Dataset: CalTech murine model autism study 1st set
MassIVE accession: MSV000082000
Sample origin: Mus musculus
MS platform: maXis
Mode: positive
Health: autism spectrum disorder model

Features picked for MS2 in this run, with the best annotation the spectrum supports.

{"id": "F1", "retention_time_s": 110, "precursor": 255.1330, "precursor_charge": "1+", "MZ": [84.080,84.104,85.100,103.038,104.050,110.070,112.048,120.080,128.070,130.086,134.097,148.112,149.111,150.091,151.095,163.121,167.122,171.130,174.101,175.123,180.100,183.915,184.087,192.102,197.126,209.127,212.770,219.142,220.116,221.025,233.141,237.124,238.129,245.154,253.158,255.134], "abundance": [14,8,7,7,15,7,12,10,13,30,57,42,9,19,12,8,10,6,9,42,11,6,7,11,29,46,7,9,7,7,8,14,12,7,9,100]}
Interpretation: Best ion formula, uncertain: C12H19N2O4+.
Assigned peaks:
84.080: C5H10N+
85.100: C6H13+
103.038: C4H7O3+
104.050: C7H6N+
120.080: C8H10N+
128.070: C6H10NO2+
130.086: C6H12NO2+
134.097: C9H12N+
148.112: C10H14N+
150.091: C9H12NO+
151.095: C6H15O4+
163.121: C10H15N2+
175.123: C11H15N2+
180.100: C10H14NO2+
192.102: C11H14NO2+
209.127: C11H17N2O2+
238.129: C12H18N2O3+•
255.134: C12H19N2O4+ (precursor)

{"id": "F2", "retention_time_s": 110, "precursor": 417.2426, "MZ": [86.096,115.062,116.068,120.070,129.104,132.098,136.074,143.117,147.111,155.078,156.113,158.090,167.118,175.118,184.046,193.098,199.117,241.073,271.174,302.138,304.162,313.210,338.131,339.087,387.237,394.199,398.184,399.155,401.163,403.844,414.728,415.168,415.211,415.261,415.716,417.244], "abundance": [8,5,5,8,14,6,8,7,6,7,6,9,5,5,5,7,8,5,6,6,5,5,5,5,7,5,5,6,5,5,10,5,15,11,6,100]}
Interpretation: Not annotated.

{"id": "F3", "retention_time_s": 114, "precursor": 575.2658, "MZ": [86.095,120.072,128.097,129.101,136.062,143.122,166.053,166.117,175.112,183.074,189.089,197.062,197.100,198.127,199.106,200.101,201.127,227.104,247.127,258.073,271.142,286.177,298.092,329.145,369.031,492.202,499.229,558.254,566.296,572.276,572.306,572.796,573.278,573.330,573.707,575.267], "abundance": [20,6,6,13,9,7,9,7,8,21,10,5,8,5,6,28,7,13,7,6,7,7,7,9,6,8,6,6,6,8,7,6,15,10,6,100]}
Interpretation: No confident match or formula.
